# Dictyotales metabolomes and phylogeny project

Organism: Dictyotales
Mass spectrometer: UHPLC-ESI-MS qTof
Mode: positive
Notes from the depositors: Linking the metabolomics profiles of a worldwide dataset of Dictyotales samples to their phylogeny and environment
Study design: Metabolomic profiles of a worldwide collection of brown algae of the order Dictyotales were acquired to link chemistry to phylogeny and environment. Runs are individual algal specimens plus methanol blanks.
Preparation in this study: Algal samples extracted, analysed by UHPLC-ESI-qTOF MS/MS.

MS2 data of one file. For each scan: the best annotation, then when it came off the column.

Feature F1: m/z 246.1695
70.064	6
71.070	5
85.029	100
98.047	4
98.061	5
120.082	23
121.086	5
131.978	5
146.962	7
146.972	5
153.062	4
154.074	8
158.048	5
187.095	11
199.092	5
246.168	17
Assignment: The ion is C12H24NO4+. It comes off at 131 s.
Assigned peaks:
- m/z 85.029 C4H5O2+
- m/z 120.082 C8H10N+
- m/z 187.095 C9H15O4+
- m/z 246.168 precursor

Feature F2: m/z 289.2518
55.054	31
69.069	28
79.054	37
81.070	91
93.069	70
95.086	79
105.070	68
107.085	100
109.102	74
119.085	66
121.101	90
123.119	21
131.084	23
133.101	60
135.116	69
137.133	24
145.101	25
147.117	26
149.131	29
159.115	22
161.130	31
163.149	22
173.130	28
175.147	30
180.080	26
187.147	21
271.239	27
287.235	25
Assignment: The ion is C20H33O+. It comes off at 595 s.
Assigned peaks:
- m/z 55.054 C4H7+
- m/z 69.069 C5H9+
- m/z 79.054 C6H7+
- m/z 81.070 C6H9+
- m/z 93.069 C7H9+
- m/z 95.086 C7H11+
- m/z 105.070 C8H9+
- m/z 107.085 C8H11+
- m/z 119.085 C9H11+
- m/z 121.101 C9H13+
- m/z 133.101 C10H13+
- m/z 135.116 C10H15+
- m/z 137.133 C10H17+
- m/z 145.101 C11H13+
- m/z 147.117 C11H15+
- m/z 175.147 C13H19+
- m/z 187.147 C14H19+

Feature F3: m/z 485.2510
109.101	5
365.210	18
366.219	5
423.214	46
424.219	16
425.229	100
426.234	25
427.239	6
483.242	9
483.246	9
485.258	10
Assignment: Ion C26H38NaO7+, likely [M+Na]+ of C26H38O7; structure open. It comes off at 584 s.
Chance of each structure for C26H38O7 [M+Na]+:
- C=C1C2CC(O)C3C4(C)CCC(OC(C)=O)C(C)(C)C4CC(OC(C)=O)C3(C2)C1OC(C)=O, p=0.13
- CC(=O)OCC=C(C)CCC1C(COC(C)=O)=CCC2C(C)(COC(C)=O)C(=O)CCC12C, p=0.04
- not listed, p=0.83
Assigned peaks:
- m/z 109.101 C8H13+
- m/z 425.229 C24H34NaO5+

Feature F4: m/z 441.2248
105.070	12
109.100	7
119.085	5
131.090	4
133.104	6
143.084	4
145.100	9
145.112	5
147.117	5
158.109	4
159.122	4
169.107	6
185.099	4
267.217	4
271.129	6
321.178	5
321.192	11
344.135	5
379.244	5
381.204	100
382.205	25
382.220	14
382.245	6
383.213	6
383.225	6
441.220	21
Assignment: The ion is C24H34NaO6+. It comes off at 560 s.
Assigned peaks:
- m/z 105.070 C8H9+
- m/z 109.100 C8H13+
- m/z 119.085 C9H11+
- m/z 145.100 C11H13+
- m/z 147.117 C11H15+
- m/z 271.129 C15H20NaO3+
- m/z 381.204 C22H30NaO4+
- m/z 441.220 precursor

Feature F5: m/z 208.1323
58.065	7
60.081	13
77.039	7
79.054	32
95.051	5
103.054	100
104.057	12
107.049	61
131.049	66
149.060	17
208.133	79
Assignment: C12H17NO2, [M+H]+: Phenylalanine betaine or an isomer (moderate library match). C[N+](C)(C)C(Cc1ccccc1)C(=O)[O-]. Class: Organic acids and derivatives / Carboxylic acids and derivatives. It comes off at 79 s.
Assigned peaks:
- m/z 58.065 C3H8N+
- m/z 60.081 C3H10N+
- m/z 77.039 C6H5+
- m/z 79.054 C6H7+
- m/z 103.054 C8H7+
- m/z 107.049 C7H7O+
- m/z 131.049 C9H7O+
- m/z 208.133 precursor

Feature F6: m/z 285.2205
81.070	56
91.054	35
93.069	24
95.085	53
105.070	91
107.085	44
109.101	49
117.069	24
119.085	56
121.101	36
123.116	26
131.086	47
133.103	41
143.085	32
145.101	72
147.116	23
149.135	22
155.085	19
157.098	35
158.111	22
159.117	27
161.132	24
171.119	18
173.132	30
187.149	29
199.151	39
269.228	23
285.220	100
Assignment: The ion is C20H29O+. It comes off at 579 s.
Assigned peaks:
- m/z 81.070 C6H9+
- m/z 91.054 C7H7+
- m/z 93.069 C7H9+
- m/z 95.085 C7H11+
- m/z 105.070 C8H9+
- m/z 107.085 C8H11+
- m/z 109.101 C8H13+
- m/z 117.069 C9H9+
- m/z 119.085 C9H11+
- m/z 121.101 C9H13+
- m/z 123.116 C9H15+
- m/z 131.086 C10H11+
- m/z 143.085 C11H11+
- m/z 145.101 C11H13+
- m/z 147.116 C11H15+
- m/z 155.085 C12H11+
- m/z 159.117 C12H15+
- m/z 161.132 C12H17+
- m/z 173.132 C13H17+
- m/z 187.149 C14H19+
- m/z 285.220 precursor

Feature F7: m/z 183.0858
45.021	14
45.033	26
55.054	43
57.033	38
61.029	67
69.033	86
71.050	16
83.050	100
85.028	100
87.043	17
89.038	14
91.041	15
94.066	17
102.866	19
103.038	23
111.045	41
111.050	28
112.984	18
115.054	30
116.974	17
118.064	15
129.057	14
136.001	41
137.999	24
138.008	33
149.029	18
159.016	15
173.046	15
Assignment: Ion C6H15O6+, likely [M+H]+ of C6H14O6; structure open. It comes off at 56 s.
Chance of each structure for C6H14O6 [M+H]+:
- Mannitol, OCC(O)C(O)C(O)C(O)CO, p=0.22
- 3-[(1S)-1,2-dihydroxyethoxy]butane-1,2,4-triol, OCC(O)OC(CO)C(O)CO, p=0.04
- not listed, p=0.74
Assigned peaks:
- m/z 45.033 C2H5O+
- m/z 55.054 C4H7+
- m/z 57.033 C3H5O+
- m/z 61.029 C2H5O2+
- m/z 69.033 C4H5O+
- m/z 71.050 C4H7O+
- m/z 83.050 C5H7O+
- m/z 85.028 C4H5O2+
- m/z 103.038 C4H7O3+

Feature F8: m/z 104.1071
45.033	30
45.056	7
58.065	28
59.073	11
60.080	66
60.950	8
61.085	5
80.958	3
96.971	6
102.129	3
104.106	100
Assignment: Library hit: Choline; C5H14NO; [M]+; C[N+](C)(C)CCO. Belongs to Organic nitrogen compounds > Organonitrogen compounds. It comes off at 45 s.
Assigned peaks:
- m/z 45.033 C2H5O+
- m/z 58.065 C3H8N+ dimethyliminium
- m/z 60.080 C3H10N+ protonated trimethylamine
- m/z 104.106 precursor

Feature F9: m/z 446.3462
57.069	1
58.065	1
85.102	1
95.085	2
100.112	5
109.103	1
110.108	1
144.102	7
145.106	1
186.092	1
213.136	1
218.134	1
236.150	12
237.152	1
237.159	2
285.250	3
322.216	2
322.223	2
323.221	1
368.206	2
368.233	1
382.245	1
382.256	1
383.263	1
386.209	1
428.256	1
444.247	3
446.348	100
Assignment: Lipid: LDGTS 14:0 (C24H47NO6, [M+H]+). It comes off at 530 s.
Assigned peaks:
- m/z 57.069 C4H9+
- m/z 58.065 C3H8N+
- m/z 85.102 C6H13+
- m/z 95.085 C7H11+
- m/z 100.112 C6H14N+
- m/z 144.102 C7H14NO2+
- m/z 236.150 C10H22NO5+
- m/z 322.223 C15H32NO6+
- m/z 446.348 precursor

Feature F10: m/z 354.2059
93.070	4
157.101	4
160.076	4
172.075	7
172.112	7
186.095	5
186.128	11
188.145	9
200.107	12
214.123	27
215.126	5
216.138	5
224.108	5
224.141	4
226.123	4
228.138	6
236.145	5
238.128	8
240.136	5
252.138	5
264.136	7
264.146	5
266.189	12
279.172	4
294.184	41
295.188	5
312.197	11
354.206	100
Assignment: The ion is C22H28NO3+. It comes off at 553 s.
Assigned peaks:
- m/z 93.070 C7H9+
- m/z 157.101 C12H13+
- m/z 160.076 C10H10NO+
- m/z 172.075 C11H10NO+
- m/z 172.112 C12H14N+
- m/z 186.128 C13H16N+
- m/z 200.107 C13H14NO+
- m/z 214.123 C14H16NO+
- m/z 216.138 C14H18NO+
- m/z 224.141 C13H20O3+•
- m/z 226.123 C15H16NO+
- m/z 228.138 C15H18NO+
- m/z 252.138 C17H18NO+
- m/z 266.189 C19H24N+
- m/z 294.184 C20H24NO+
- m/z 312.197 C20H26NO2+
- m/z 354.206 precursor

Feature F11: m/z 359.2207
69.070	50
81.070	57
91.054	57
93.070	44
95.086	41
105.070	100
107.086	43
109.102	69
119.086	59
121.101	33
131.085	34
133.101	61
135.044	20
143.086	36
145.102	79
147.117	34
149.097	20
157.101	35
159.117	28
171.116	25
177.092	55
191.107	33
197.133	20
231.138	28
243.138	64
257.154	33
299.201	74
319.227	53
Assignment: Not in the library, but it fragments like 9-hydroxy-1,4a-dimethyl-7-propan-2-yl-2,3,4,9,10,10a-hexahydrophenanthrene-1-carboxylic acid (CC(C)c1ccc2c(c1)C(O)CC1C(C)(C(=O)O)CCCC21C) offset by +42.0106 = +C2H2O. So [M+H]+ of C22H30O4. The scaffold is a hypothesis. It comes off at 604 s.
Assigned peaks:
- m/z 69.070 C5H9+
- m/z 81.070 C6H9+
- m/z 91.054 C7H7+
- m/z 93.070 C7H9+
- m/z 95.086 C7H11+
- m/z 105.070 C8H9+
- m/z 107.086 C8H11+
- m/z 109.102 C8H13+
- m/z 119.086 C9H11+
- m/z 121.101 C9H13+
- m/z 131.085 C10H11+
- m/z 133.101 C10H13+
- m/z 143.086 C11H11+
- m/z 145.102 C11H13+
- m/z 147.117 C11H15+
- m/z 149.097 C10H13O+
- m/z 157.101 C12H13+
- m/z 159.117 C12H15+
- m/z 171.116 C13H15+
- m/z 191.107 C12H15O2+
- m/z 197.133 C15H17+
- m/z 231.138 C15H19O2+

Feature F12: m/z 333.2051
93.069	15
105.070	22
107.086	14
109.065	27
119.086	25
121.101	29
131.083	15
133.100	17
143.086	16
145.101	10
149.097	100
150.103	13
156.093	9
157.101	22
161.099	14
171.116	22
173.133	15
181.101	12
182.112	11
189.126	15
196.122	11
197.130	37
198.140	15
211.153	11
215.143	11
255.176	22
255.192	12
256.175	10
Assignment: The ion is C20H29O4+. It comes off at 530 s.
Assigned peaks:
- m/z 93.069 C7H9+
- m/z 105.070 C8H9+
- m/z 107.086 C8H11+
- m/z 109.065 C7H9O+
- m/z 119.086 C9H11+
- m/z 121.101 C9H13+
- m/z 133.100 C10H13+
- m/z 143.086 C11H11+
- m/z 145.101 C11H13+
- m/z 149.097 C10H13O+
- m/z 157.101 C12H13+
- m/z 171.116 C13H15+
- m/z 173.133 C13H17+
- m/z 181.101 C14H13+
- m/z 189.126 C13H17O+
- m/z 198.140 C15H18+•
- m/z 215.143 C15H19O+

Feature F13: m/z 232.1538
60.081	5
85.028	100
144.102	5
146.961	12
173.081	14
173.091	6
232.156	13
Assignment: Lipid: CAR 4:0 (C11H21NO4, [M+H]+). The spectrum gives chain length, not branching or attachment site. It comes off at 63 s.
Assigned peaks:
- m/z 60.081 C3H10N+
- m/z 85.028 C4H5O2+
- m/z 144.102 C7H14NO2+
- m/z 173.081 C8H13O4+
- m/z 232.156 precursor

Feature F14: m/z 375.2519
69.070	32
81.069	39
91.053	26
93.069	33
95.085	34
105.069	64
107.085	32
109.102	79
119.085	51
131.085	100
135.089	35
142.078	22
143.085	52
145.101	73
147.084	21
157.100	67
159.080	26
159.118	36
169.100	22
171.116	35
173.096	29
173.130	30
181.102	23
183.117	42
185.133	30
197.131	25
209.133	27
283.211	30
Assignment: Ion C23H35O4+, likely [M+H]+ of C23H34O4; structure open. It comes off at 573 s.
Assigned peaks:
- m/z 69.070 C5H9+
- m/z 91.053 C7H7+
- m/z 93.069 C7H9+
- m/z 95.085 C7H11+
- m/z 105.069 C8H9+
- m/z 107.085 C8H11+
- m/z 109.102 C8H13+
- m/z 119.085 C9H11+
- m/z 131.085 C10H11+
- m/z 142.078 C11H10+•
- m/z 143.085 C11H11+
- m/z 145.101 C11H13+
- m/z 157.100 C12H13+
- m/z 159.080 C11H11O+
- m/z 159.118 C12H15+
- m/z 171.116 C13H15+
- m/z 173.096 C12H13O+
- m/z 181.102 C14H13+
- m/z 183.117 C14H15+
- m/z 185.133 C14H17+

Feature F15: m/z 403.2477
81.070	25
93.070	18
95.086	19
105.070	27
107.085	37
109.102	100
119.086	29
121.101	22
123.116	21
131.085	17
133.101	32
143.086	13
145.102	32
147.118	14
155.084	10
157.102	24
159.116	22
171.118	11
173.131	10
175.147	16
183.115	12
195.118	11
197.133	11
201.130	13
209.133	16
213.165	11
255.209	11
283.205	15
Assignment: Ion C24H35O5+, likely [M+H]+ of C24H34O5; structure open. It comes off at 576 s.
Assigned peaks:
- m/z 81.070 C6H9+
- m/z 93.070 C7H9+
- m/z 95.086 C7H11+
- m/z 105.070 C8H9+
- m/z 107.085 C8H11+
- m/z 109.102 C8H13+
- m/z 119.086 C9H11+
- m/z 121.101 C9H13+
- m/z 123.116 C9H15+
- m/z 131.085 C10H11+
- m/z 133.101 C10H13+
- m/z 143.086 C11H11+
- m/z 145.102 C11H13+
- m/z 157.102 C12H13+
- m/z 159.116 C12H15+
- m/z 171.118 C13H15+
- m/z 175.147 C13H19+
- m/z 195.118 C15H15+
- m/z 197.133 C15H17+
- m/z 209.133 C16H17+
- m/z 213.165 C16H21+
- m/z 283.205 C20H27O+

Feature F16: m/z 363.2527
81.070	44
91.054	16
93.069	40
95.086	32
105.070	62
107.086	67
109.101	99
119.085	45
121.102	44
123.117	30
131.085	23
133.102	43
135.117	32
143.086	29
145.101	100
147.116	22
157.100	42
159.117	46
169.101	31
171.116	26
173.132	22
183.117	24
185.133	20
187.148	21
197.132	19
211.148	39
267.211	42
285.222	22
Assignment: The ion is C22H35O4+. It comes off at 588 s.
Assigned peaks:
- m/z 81.070 C6H9+
- m/z 91.054 C7H7+
- m/z 93.069 C7H9+
- m/z 95.086 C7H11+
- m/z 105.070 C8H9+
- m/z 107.086 C8H11+
- m/z 109.101 C8H13+
- m/z 119.085 C9H11+
- m/z 121.102 C9H13+
- m/z 123.117 C9H15+
- m/z 131.085 C10H11+
- m/z 133.102 C10H13+
- m/z 135.117 C10H15+
- m/z 143.086 C11H11+
- m/z 145.101 C11H13+
- m/z 147.116 C11H15+
- m/z 157.100 C12H13+
- m/z 159.117 C12H15+
- m/z 169.101 C13H13+
- m/z 171.116 C13H15+
- m/z 173.132 C13H17+
- m/z 183.117 C14H15+
- m/z 185.133 C14H17+
- m/z 187.148 C14H19+
- m/z 197.132 C15H17+
- m/z 267.211 C20H27+
- m/z 285.222 C20H29O+

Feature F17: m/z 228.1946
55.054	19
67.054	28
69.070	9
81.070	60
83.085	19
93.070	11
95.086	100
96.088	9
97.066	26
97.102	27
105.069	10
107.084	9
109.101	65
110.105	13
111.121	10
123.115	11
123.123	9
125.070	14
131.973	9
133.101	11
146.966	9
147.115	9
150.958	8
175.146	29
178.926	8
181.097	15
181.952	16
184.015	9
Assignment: The ion is C13H26NO2+. It comes off at 490 s.
Assigned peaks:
- m/z 55.054 C4H7+
- m/z 67.054 C5H7+
- m/z 69.070 C5H9+
- m/z 81.070 C6H9+
- m/z 83.085 C6H11+
- m/z 93.070 C7H9+
- m/z 95.086 C7H11+
- m/z 97.066 C6H9O+
- m/z 97.102 C7H13+
- m/z 109.101 C8H13+
- m/z 133.101 C10H13+

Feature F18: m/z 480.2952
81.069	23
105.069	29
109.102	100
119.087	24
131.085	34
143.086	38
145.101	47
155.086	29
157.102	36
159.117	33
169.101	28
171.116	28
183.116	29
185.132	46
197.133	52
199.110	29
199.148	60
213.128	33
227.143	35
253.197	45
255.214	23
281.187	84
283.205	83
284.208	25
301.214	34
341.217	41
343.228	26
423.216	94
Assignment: Ion C26H42NO7+, likely [M+NH4]+ of C26H38O7; structure open. It comes off at 584 s.
Assigned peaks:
- m/z 81.069 C6H9+
- m/z 105.069 C8H9+
- m/z 109.102 C8H13+
- m/z 131.085 C10H11+
- m/z 143.086 C11H11+
- m/z 145.101 C11H13+
- m/z 155.086 C12H11+
- m/z 157.102 C12H13+
- m/z 159.117 C12H15+
- m/z 169.101 C13H13+
- m/z 171.116 C13H15+
- m/z 183.116 C14H15+
- m/z 185.132 C14H17+
- m/z 197.133 C15H17+
- m/z 199.148 C15H19+
- m/z 213.128 C15H17O+
- m/z 227.143 C16H19O+
- m/z 283.205 C20H27O+
- m/z 343.228 C22H31O3+

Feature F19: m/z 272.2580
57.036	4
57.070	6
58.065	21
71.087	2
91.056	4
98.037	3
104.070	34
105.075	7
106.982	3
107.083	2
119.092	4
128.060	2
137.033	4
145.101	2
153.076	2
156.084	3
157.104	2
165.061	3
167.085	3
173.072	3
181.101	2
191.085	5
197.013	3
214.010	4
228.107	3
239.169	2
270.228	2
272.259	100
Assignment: The ion is C16H34NO2+. Class: Carboxylic acids and derivatives. It comes off at 516 s.
Chance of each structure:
- 2-(Dodecyldimethylammonio)acetate, CCCCCCCCCCCC[N+](C)(C)CC(=O)[O-] as [M+H]+, p=0.24
- dodecyl 2-(dimethylamino)acetate, CCCCCCCCCCCCOC(=O)CN(C)C as [M+H]+, p=0.05
- Dodecyl methacrylate, C=C(C)C(=O)OCCCCCCCCCCCC as [M+NH4]+, p=0.04
- not listed, p=0.67
Assigned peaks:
- m/z 57.070 C4H9+
- m/z 58.065 C3H8N+
- m/z 104.070 C4H10NO2+
- m/z 272.259 precursor

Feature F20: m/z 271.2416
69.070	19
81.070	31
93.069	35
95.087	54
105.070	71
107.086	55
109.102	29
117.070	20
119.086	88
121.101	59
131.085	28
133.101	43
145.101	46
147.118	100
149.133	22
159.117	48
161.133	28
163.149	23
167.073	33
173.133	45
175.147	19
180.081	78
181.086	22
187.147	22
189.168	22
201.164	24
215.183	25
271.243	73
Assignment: The ion is C20H31+. It comes off at 591 s.
Assigned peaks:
- m/z 69.070 C5H9+
- m/z 81.070 C6H9+
- m/z 93.069 C7H9+
- m/z 105.070 C8H9+
- m/z 107.086 C8H11+
- m/z 109.102 C8H13+
- m/z 117.070 C9H9+
- m/z 119.086 C9H11+
- m/z 121.101 C9H13+
- m/z 131.085 C10H11+
- m/z 133.101 C10H13+
- m/z 145.101 C11H13+
- m/z 147.118 C11H15+
- m/z 149.133 C11H17+
- m/z 159.117 C12H15+
- m/z 161.133 C12H17+
- m/z 163.149 C12H19+
- m/z 173.133 C13H17+
- m/z 175.147 C13H19+
- m/z 187.147 C14H19+
- m/z 201.164 C15H21+
- m/z 271.243 precursor

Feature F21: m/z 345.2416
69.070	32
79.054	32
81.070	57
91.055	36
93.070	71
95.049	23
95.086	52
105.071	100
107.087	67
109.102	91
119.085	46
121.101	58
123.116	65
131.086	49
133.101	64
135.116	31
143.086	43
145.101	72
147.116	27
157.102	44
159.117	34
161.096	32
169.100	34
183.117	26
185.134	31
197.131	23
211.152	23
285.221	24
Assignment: The ion is C22H33O3+. It comes off at 601 s.
Assigned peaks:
- m/z 69.070 C5H9+
- m/z 79.054 C6H7+
- m/z 81.070 C6H9+
- m/z 91.055 C7H7+
- m/z 93.070 C7H9+
- m/z 95.049 C6H7O+
- m/z 95.086 C7H11+
- m/z 105.071 C8H9+
- m/z 109.102 C8H13+
- m/z 119.085 C9H11+
- m/z 121.101 C9H13+
- m/z 123.116 C9H15+
- m/z 131.086 C10H11+
- m/z 133.101 C10H13+
- m/z 135.116 C10H15+
- m/z 143.086 C11H11+
- m/z 145.101 C11H13+
- m/z 147.116 C11H15+
- m/z 157.102 C12H13+
- m/z 159.117 C12H15+
- m/z 161.096 C11H13O+
- m/z 183.117 C14H15+
- m/z 285.221 C20H29O+
